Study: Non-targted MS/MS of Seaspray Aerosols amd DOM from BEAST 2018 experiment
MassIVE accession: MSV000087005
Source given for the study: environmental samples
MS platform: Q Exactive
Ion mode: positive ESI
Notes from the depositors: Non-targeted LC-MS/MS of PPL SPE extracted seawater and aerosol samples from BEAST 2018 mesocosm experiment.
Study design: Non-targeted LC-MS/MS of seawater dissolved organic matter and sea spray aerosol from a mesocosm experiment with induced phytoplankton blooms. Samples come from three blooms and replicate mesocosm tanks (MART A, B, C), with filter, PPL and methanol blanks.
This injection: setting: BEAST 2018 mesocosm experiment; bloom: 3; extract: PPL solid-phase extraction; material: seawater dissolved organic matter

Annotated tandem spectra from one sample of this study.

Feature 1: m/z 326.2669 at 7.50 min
80.0492 14 C5H6N+, 81.0696 7 C6H9+, 82.0648 36 C5H8N+, 83.0852 6 C6H11+, 91.0538 3, 93.0694 5 C7H9+, 94.0647 14 C6H8N+, 95.0487 4,
95.0850 4 C7H11+, 97.1007 7 C7H13+, 107.0849 3, 109.1005 3, 110.0595 21 C6H8NO+, 112.0752 9 C6H10NO+, 119.0848 5 C9H11+, 125.0586 3,
181.1577 34 C12H21O+ (loss of C7H15NO2), 260.2354 3, 278.2460 5 C18H32NO+ (loss of CH4O2), 290.2459 11 C19H32NO+ (loss of 2 H2O), 308.2567 100 C19H34NO2+ (loss of H2O), 326.2686 6 C19H36NO3+ (precursor)
Composition C19H36NO3+; not identified further.

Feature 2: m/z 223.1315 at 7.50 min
85.0280 48 C4H5O2+ (loss of C9H14O), 93.0693 10 C7H9+ (loss of C6H10O3), 107.0485 15 C7H7O+ (loss of C6H12O2), 107.0849 20 C8H11+ (loss of C5H8O3), 119.0848 9 C9H11+ (loss of C4H8O3), 121.1004 15 C9H13+ (loss of C4H6O3), 135.0796 100 C9H11O+ (loss of C4H8O2), 135.1157 11 C10H15+ (loss of C3H4O3),
139.1109 30 C9H15O+ (loss of C4H4O2), 145.1001 12 C11H13+ (loss of C2H6O3), 149.0591 11 C9H9O2+ (loss of C4H10O), 149.0951 11 C10H13O+ (loss of C3H6O2), 159.1159 9 C12H15+ (loss of CH2O2 + H2O), 163.0744 19 C10H11O2+ (loss of C3H8O), 163.1108 34 C11H15O+ (loss of C2H4O2), 165.0900 19 C10H13O2+ (loss of C3H6O),
167.0694 10 C9H11O3+ (loss of C4H8), 177.1265 9 C12H17O+ (loss of CH2O2), 181.1214 10 C11H17O2+ (loss of C2H2O), 191.1049 12 C12H15O2+ (loss of CH4O), 205.1214 15 C13H17O2+ (loss of H2O), 223.1315 42 C13H19O3+ (precursor)
Composition C13H19O3+; not identified further. May be an in-source fragment.

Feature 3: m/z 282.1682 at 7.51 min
95.0850 21 C7H11+ (loss of C8H13NO4), 113.0954 100 C7H13O+ (loss of C8H11NO3), 201.0305 2, 201.1261 8 C14H17O+ (loss of CH7NO3), 219.1366 6 C14H19O2+ (loss of CH5NO2), 247.1316 17 C15H19O3+ (loss of H2O + NH3), 264.1584 4, 265.1422 7 C15H21O4+ (loss of NH3)
Composition C15H24NO4+; not identified further.

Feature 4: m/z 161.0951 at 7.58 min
91.0537 5 C7H7+ (loss of C4H6O), 105.0331 1, 105.0694 11 C8H9+ (loss of C3H4O), 117.0694 1, 119.0849 16 C9H11+ (loss of C2H2O), 119.9561 1, 128.0611 1, 133.0641 38 C9H9O+ (loss of C2H4),
133.1004 5 C10H13+ (loss of CO), 136.0455 1, 138.0333 3, 143.0847 4 C11H11+ (loss of H2O), 146.0721 1, 161.0953 100 C11H13O+ (precursor)
Composition C11H13O+; not identified further.

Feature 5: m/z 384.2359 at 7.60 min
89.0592 19 C4H9O2+, 95.0850 7 C7H11+, 101.0592 2, 121.0640 8 C8H9O+, 123.0797 13 C8H11O+, 123.1159 3, 127.0745 4, 133.0851 28 C6H13O3+,
135.0796 22 C9H11O+, 141.0900 6 C8H13O2+, 149.0226 3, 161.0953 7 C11H13O+, 165.0901 5 C10H13O2+, 167.1057 4, 205.1211 2, 223.1317 41 C13H19O3+ (loss of C7H15NO3),
227.1264 8 C12H19O4+ (loss of C8H15NO2), 243.1368 3, 267.1577 100 C15H23O4+ (loss of C5H11NO2), 305.1712 2, 321.2045 2, 349.1991 32 C20H29O5+ (loss of H2O + NH3)
Ion C20H34NO6+, likely [M+NH4]+ of C20H30O6; structure open.

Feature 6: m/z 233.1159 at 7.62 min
93.0692 6 C7H9+ (loss of C7H8O3), 95.0487 6 C6H7O+ (loss of C8H10O2), 105.0693 6 C8H9+ (loss of C6H8O3), 117.0690 7 C9H9+ (loss of C5H8O3), 119.0847 8 C9H11+ (loss of C5H6O3), 131.0847 14 C10H11+ (loss of C4H6O3), 145.1003 14 C11H13+ (loss of C3H4O3), 149.0953 26 C10H13O+ (loss of C4H4O2),
159.0797 8 C11H11O+ (loss of C3H6O2), 159.1161 40 C12H15+ (loss of C2H2O3), 163.1107 13 C11H15O+ (loss of C3H2O2), 169.1002 6 C13H13+ (loss of CH2O2 + H2O), 172.0874 8 C12H12O+•, 173.0952 13 C12H13O+ (loss of C2H4O2), 173.1314 6, 187.1107 55 C13H15O+ (loss of CH2O2),
187.1464 6, 188.0932 6, 205.1212 21 C13H17O2+ (loss of CO), 215.1055 32 C14H15O2+ (loss of H2O), 215.1385 6, 233.1156 100 C14H17O3+ (precursor)
Composition C14H17O3+; not identified further.

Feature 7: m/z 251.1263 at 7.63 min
105.0694 6 C8H9+ (loss of C6H10O4), 111.0433 7 C6H7O2+ (loss of C8H12O2), 119.0848 7 C9H11+ (loss of C5H8O4), 121.0640 7 C8H9O+ (loss of C6H10O3), 121.1005 7 C9H13+ (loss of C5H6O4), 131.0848 10 C10H11+ (loss of C4H8O4), 135.0797 6 C9H11O+ (loss of C5H8O3), 145.1004 9 C11H13+ (loss of C3H6O4),
149.0953 25 C10H13O+ (loss of C4H6O3), 159.0797 7 C11H11O+ (loss of C3H8O3), 159.1160 30 C12H15+ (loss of C2H4O4), 163.1110 14 C11H15O+ (loss of C3H4O3), 173.0953 7 C12H13O+ (loss of C2H6O3), 177.0903 7 C11H13O2+ (loss of C3H6O2), 187.1108 49 C13H15O+ (loss of CH2O2 + H2O), 191.1055 29 C12H15O2+ (loss of C2H4O2),
205.1214 18 C13H17O2+ (loss of CH2O2), 215.1057 22 C14H15O2+ (loss of 2 H2O), 223.1316 11 C13H19O3+ (loss of CO), 233.1161 100 C14H17O3+ (loss of H2O), 233.1511 18, 251.1252 48 C14H19O4+ (precursor)
Composition C14H19O4+; not identified further.

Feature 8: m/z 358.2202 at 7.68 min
83.0489 6 C5H7O+, 85.0645 6 C5H9O+, 89.0592 11 C4H9O2+, 115.0751 5 C6H11O2+, 119.0850 5 C9H11+, 121.0641 16 C8H9O+, 127.0746 42 C7H11O2+, 133.0853 8 C6H13O3+,
135.0796 20 C9H11O+, 161.0950 15 C11H13O+ (loss of C7H19NO5), 165.0901 11 C10H13O2+ (loss of C8H19NO4), 203.1060 5, 223.1316 100 C13H19O3+ (loss of C5H13NO3), 227.1250 11, 265.1420 6 C15H21O4+ (loss of C3H11NO2), 267.1577 14 C15H23O4+ (loss of C3H9NO2),
281.1364 5 C15H21O5+ (loss of C3H11NO), 291.1579 5 C17H23O4+ (loss of CH9NO2), 309.1323 5, 309.1684 24 C17H25O5+ (loss of CH7NO), 323.1835 5 C18H27O5+ (loss of H2O + NH3), 341.1953 9
Composition C18H32NO6+; not identified further.

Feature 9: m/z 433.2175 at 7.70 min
81.0695 2 C6H9+, 83.0100 9 C2H4NaO2+, 95.0847 2 C7H11+, 105.0692 2 C8H9+, 110.0331 3, 111.0410 6 C4H8NaO2+, 112.0490 4, 113.0567 3 C4H10NaO2+,
127.0358 19 C4H8NaO3+, 131.0852 2 C10H11+, 141.0512 4 C5H10NaO3+, 142.0593 2, 145.1004 2 C11H13+, 155.0670 30 C6H12NaO3+, 171.0618 29 C6H12NaO4+, 200.1016 2,
215.0882 3 C8H16NaO5+, 217.1033 2 C8H18NaO5+, 232.0909 3, 334.1733 20 C17H27NaO5+•, 366.1633 12 C17H27NaO7+•, 433.2173 100 C22H34NaO7+ (precursor)
Ion C22H34NaO7+, likely [M+Na]+ of C22H34O7; structure open. This ion alone may not settle the call.

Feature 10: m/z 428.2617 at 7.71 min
89.0592 26 C4H9O2+, 95.0851 5 C7H11+, 121.0640 6 C8H9O+, 123.0795 6 C8H11O+, 123.1159 3, 127.0746 3, 133.0638 2, 133.0852 17 C6H13O3+,
135.0795 16 C9H11O+, 147.0799 2, 161.0950 14 C11H13O+, 165.0899 4 C10H13O2+, 167.1059 4 C10H15O2+, 177.1112 3, 205.1216 5 C13H17O2+, 223.1311 5 C13H19O3+,
243.1367 2, 267.1576 100 C15H23O4+ (loss of C7H15NO3), 271.1522 6 C14H23O5+ (loss of C8H15NO2), 305.1715 3, 311.1836 33 C17H27O5+ (loss of C5H11NO2), 393.2245 10 C22H33O6+ (loss of H2O + NH3)
Ion C22H38NO7+, likely [M+NH4]+ of C22H34O7; structure open.

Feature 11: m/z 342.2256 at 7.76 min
83.0852 10 C6H11+, 89.0591 4, 97.1006 28 C7H13+, 107.0850 4, 109.1005 5 C8H13+, 121.0277 6 C7H5O2+, 121.0641 13 C8H9O+, 125.0953 11 C8H13O+,
137.0954 4 C9H13O+, 143.1059 49 C8H15O2+ (loss of C10H17NO3), 147.0797 4 C10H11O+ (loss of C8H21NO4), 165.0902 19 C10H13O2+ (loss of C8H19NO3), 169.1216 6 C10H17O2+ (loss of C8H15NO3), 183.1007 9 C10H15O3+ (loss of C8H17NO2), 195.1007 5 C11H15O3+ (loss of C7H17NO2), 201.1263 4,
209.0796 12, 233.1516 3, 235.1313 4, 289.1783 14 C18H25O3+ (loss of 2 H2O + NH3), 307.1585 3, 307.1886 100 C18H27O4+ (loss of H2O + NH3)
Composition C18H32NO5+; not identified further.

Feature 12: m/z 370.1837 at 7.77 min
95.0487 16 C6H7O+, 109.0642 18 C7H9O+, 157.1002 15 C12H13+, 159.1162 16 C12H15+, 169.0849 23 C9H13O3+, 173.0953 19 C12H13O+ (loss of C6H15NO6), 179.0694 70 C10H11O3+ (loss of C8H17NO4), 187.1107 30 C13H15O+ (loss of C5H13NO6),
207.1005 100 C12H15O3+ (loss of C6H13NO4), 215.1055 40, 233.1159 22 C14H17O3+ (loss of C4H11NO4), 245.1166 15 C15H17O3+ (loss of C3H11NO4), 247.1318 31 C15H19O3+ (loss of C3H9NO4), 257.1153 34 C16H17O3+ (loss of C2H11NO4), 275.1265 69 C16H19O4+ (loss of C2H9NO3), 285.1109 21 C17H17O4+ (loss of CH11NO3),
289.1779 17, 317.1365 27 C18H21O5+ (loss of 2 H2O + NH3), 317.1735 21, 335.1528 24, 335.1783 24, 370.1825 29 C18H28NO7+ (precursor)
Ion C18H28NO7+, likely [M+NH4]+ of C18H24O7; structure open.

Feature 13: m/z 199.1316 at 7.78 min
81.0695 3, 83.0487 5 C5H7O+ (loss of C6H12O2), 85.0644 5 C5H9O+ (loss of C6H10O2), 93.0693 7 C7H9+ (loss of C4H10O3), 95.0849 10 C7H11+ (loss of C4H8O3), 107.0849 17 C8H11+ (loss of C3H8O3), 109.0641 3, 109.1005 3,
111.0433 100 C6H7O2+ (loss of C5H12O), 111.0795 3, 121.1004 4, 125.0017 4, 125.0589 21 C7H9O2+ (loss of C4H10O), 127.0745 4, 135.0795 13 C9H11O+ (loss of C2H8O2), 135.1159 24 C10H15+ (loss of CH2O2 + H2O),
139.0744 5 C8H11O2+ (loss of C3H8O), 145.1003 21 C11H13+ (loss of 3 H2O), 153.1264 7 C10H17O+ (loss of CH2O2), 158.1530 7, 163.1107 28 C11H15O+ (loss of 2 H2O), 181.1211 47 C11H17O2+ (loss of H2O)
Composition C11H19O3+; not identified further.

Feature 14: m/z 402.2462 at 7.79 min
83.0488 4, 89.0593 22 C4H9O2+, 115.0747 6 C6H11O2+, 121.0641 17 C8H9O+, 127.0746 14 C7H11O2+, 133.0643 4 C9H9O+, 133.0851 17 C6H13O3+, 135.0795 12 C9H11O+,
147.0798 4, 161.0952 17 C11H13O+, 165.0900 7 C10H13O2+, 205.1210 9 C13H17O2+ (loss of C7H19NO5), 223.1315 6 C13H19O3+ (loss of C7H17NO4), 247.1311 5, 265.1428 6, 267.1577 100 C15H23O4+ (loss of C5H13NO3),
271.1515 8 C14H23O5+ (loss of C6H13NO2), 279.1582 10, 311.1837 6 C17H27O5+ (loss of C3H9NO2), 353.1938 7 C19H29O6+ (loss of CH7NO), 370.1622 3, 385.2203 14 C20H33O7+ (loss of NH3)
Ion C20H36NO7+, likely [M+NH4]+ of C20H32O7; structure open.

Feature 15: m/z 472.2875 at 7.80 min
81.0696 6 C6H9+, 89.0592 41 C4H9O2+, 95.0851 6 C7H11+, 105.0697 6 C8H9+, 121.0644 7 C8H9O+, 123.0798 6 C8H11O+, 127.0747 10 C7H11O2+, 133.0853 24 C6H13O3+,
135.0794 19 C9H11O+, 147.0799 7 C10H11O+, 161.0949 27 C11H13O+, 165.0898 7 C10H13O2+, 167.1060 8 C10H15O2+, 177.1111 7 C8H17O4+, 187.1100 7 C13H15O+, 205.1211 16 C13H17O2+,
223.1321 8 C13H19O3+, 249.1472 6 C15H21O3+, 267.1580 9 C15H23O4+, 311.1832 100 C17H27O5+ (loss of C7H15NO3), 355.2109 20 C22H29NO3+•, 437.2512 9 C24H37O7+ (loss of H2O + NH3)
Composition C24H42NO8+; not identified further.

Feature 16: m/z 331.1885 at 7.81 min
95.0848 16 C7H11+, 105.0695 14 C8H9+, 107.0848 21 C8H11+, 119.0852 17 C9H11+, 135.0797 13 C9H11O+ (loss of C11H16O3), 145.1004 12 C11H13+ (loss of C9H14O4), 147.0794 12 C10H11O+ (loss of C10H16O3), 157.1004 14 C12H13+ (loss of C8H14O4),
159.0798 13 C11H11O+ (loss of C9H16O3), 161.0952 16 C11H13O+ (loss of C9H14O3), 171.1160 15 C13H15+ (loss of C7H12O4), 175.1104 13 C12H15O+ (loss of C8H12O3), 177.0902 13 C11H13O2+ (loss of C9H14O2), 203.1053 57 C13H15O2+ (loss of C7H12O2), 271.1076 33, 271.1679 12 C18H23O2+ (loss of C2H4O2),
281.1872 15, 285.1833 15 C19H25O2+ (loss of CH2O2), 295.1678 12 C20H23O2+ (loss of 2 H2O), 299.1982 27, 313.1782 26 C20H25O3+ (loss of H2O), 331.1879 100 C20H27O4+ (precursor)
Composition C20H27O4+; not identified further.
Structure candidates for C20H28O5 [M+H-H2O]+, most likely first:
CC1=CC2OC(=O)C(C)=C2CCC2(C)OC2CCC(C)(OO)C=CC1, p=0.04
CC1=CC(OO)CC(C)=CC2OC(=O)C(C)=C2CCC2(C)OC2CC1, p=0.04
CC1=CCCC2(C)OC2CCC(C)(OO)C=C2OC(=O)C(C)=C2CC1, p=0.03
other, p=0.89

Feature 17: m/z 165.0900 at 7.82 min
81.0696 4 C6H9+ (loss of C4H4O2), 83.0488 6 C5H7O+ (loss of C5H6O), 91.0538 14 C7H7+ (loss of C3H6O2), 93.0693 4 C7H9+ (loss of C3H4O2), 95.0487 8 C6H7O+ (loss of C4H6O), 95.0850 5 C7H11+ (loss of C3H2O2), 105.0693 9 C8H9+ (loss of C2H4O2), 107.0601 5,
107.0849 4 C8H11+ (loss of C2H2O2), 109.0643 6 C7H9O+ (loss of C3H4O), 109.1006 6 C8H13+ (loss of C2O2), 117.0691 4 C9H9+ (loss of CH4O2), 119.0849 42 C9H11+ (loss of CH2O2), 121.0642 7 C8H9O+ (loss of C2H4O), 121.1004 5 C9H13+ (loss of CO2), 123.0798 7 C8H11O+ (loss of C2H2O),
137.0591 4, 137.0952 7 C9H13O+ (loss of CO), 147.0796 100 C10H11O+ (loss of H2O), 147.1160 4, 148.0860 5, 165.0901 63 C10H13O2+ (precursor)
Composition C10H13O2+; not identified further. Co-elutes with 11, which gives this ion as a fragment: possibly formed in the source.

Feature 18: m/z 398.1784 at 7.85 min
81.0695 5 C6H9+, 83.0489 8 C5H7O+, 93.0695 5 C7H9+, 97.0644 11 C6H9O+, 101.0592 98 C5H9O2+, 107.0850 6 C8H11+, 109.0642 7 C7H9O+, 115.0746 100 C6H11O2+,
119.0696 27 C5H11O3+, 119.0848 5 C9H11+, 149.0226 83 C8H5O3+, 249.0746 31 C13H13O5+ (loss of C6H15NO3), 257.1524 5 C17H21O2+ (loss of C2H7NO6), 303.1573 5 C18H23O4+ (loss of CH5NO4), 321.1668 5 C18H25O5+ (loss of CH3NO3), 335.1830 6,
345.1686 5, 349.1624 9, 357.1667 5, 363.1774 9, 363.2152 7, 381.1876 5
Ion C19H28NO8+, likely [M+NH4]+ of C19H24O8; structure open.

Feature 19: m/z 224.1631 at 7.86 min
113.9630 4, 131.9734 2, 136.0747 2, 141.9577 3, 148.0748 2, 150.0905 3, 152.1061 4 C9H14NO+ (loss of C4H8O), 155.9738 2,
159.9682 4, 163.0983 4, 164.1060 23 C10H14NO+ (loss of C3H8O), 178.1214 5 C11H16NO+ (loss of C2H6O), 180.1370 2, 200.9711 2, 206.1528 74 C13H20NO+ (loss of H2O), 224.1633 100 C13H22NO2+ (precursor)
Ion C13H22NO2+, likely [M+H]+ of C13H21NO2; structure open.

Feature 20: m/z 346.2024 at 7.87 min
85.0644 2, 93.0693 2, 97.0645 3, 107.0848 3, 110.0594 29 C6H8NO+, 111.0432 2, 117.0362 3, 128.0697 17 C6H10NO2+,
129.0538 4 C6H9O3+, 135.0796 12 C9H11O+, 135.1160 5 C10H15+, 136.0830 10, 158.0625 31 C7H12NOS+ (loss of C10H20O3), 159.0464 8 C7H11O2S+ (loss of C10H21NO2), 176.0729 100 C7H14NO2S+ (loss of C10H18O2), 194.0834 67 C7H16NO3S+ (loss of C10H16O),
234.1118 4, 235.1144 5 C14H19OS+ (loss of C3H13NO3), 280.1895 3, 298.1995 41 C16H28NO4+ (loss of CH4S), 328.1924 24 C17H30NO3S+ (loss of H2O), 346.2029 58 C17H32NO4S+ (precursor)
Tentative composition C17H32NO4S+.
